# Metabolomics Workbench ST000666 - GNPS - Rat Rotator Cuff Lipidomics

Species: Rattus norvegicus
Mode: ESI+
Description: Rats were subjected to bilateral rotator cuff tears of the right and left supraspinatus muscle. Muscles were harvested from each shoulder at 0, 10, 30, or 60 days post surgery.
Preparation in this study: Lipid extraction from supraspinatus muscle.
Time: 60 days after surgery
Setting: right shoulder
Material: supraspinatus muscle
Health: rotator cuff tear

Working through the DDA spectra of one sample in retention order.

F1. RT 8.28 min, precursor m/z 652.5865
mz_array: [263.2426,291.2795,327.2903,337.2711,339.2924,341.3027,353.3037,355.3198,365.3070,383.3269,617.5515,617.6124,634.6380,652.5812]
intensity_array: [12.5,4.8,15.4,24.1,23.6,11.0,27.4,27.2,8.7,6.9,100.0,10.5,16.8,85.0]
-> Precursor ion composition C40H78NO5+; no structure assigned.
Peaks:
  m/z 652.5812 precursor
  m/z 617.5515 C40H73O4+ loss of H2O + NH3
  m/z 365.3070 C23H41O3+
  m/z 355.3198 C22H43O3+
  m/z 353.3037 C22H41O3+
  m/z 339.2924 C24H37N+•
  m/z 327.2903 C20H39O3+

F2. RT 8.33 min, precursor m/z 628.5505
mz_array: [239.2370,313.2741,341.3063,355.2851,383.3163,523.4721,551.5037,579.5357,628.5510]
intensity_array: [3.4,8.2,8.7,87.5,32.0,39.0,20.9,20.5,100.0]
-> C37H74NO6+; most likely C37H70O6 as [M+NH4]+. No structure assigned. Likely class: Glycerolipids. (p = 0.98).
Peaks:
  m/z 628.5510 precursor
  m/z 551.5037 C35H67O4+ loss of C2H7NO2
  m/z 523.4721 C33H63O4+
  m/z 383.3163 C23H43O4+
  m/z 355.2851 C21H39O4+
  m/z 341.3063 C21H41O3+
  m/z 313.2741 C19H37O3+

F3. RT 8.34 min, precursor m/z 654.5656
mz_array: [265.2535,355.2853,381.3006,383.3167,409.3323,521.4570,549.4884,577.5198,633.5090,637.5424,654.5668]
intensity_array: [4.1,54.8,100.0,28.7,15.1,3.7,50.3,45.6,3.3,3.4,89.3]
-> Lipid: TG 36:1 (C39H72O6, [M+NH4]+).
Peaks:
  m/z 654.5668 precursor
  m/z 577.5198 C37H69O4+ loss of C2H7NO2
  m/z 549.4884 C35H65O4+
  m/z 409.3323 C25H45O4+
  m/z 383.3167 C23H43O4+
  m/z 381.3006 C23H41O4+
  m/z 355.2853 C21H39O4+
  m/z 265.2535 C18H33O+

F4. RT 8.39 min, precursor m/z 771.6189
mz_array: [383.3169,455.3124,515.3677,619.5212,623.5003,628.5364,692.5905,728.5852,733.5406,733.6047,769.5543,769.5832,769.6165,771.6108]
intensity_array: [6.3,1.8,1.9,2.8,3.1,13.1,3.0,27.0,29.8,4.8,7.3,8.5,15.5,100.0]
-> Unknown.

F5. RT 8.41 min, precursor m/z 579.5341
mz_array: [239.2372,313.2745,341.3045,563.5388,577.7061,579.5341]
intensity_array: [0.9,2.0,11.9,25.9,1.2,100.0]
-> Level 4: C37H71O4+.
Peaks:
  m/z 579.5341 precursor
  m/z 341.3045 C21H41O3+
  m/z 313.2745 C19H37O3+
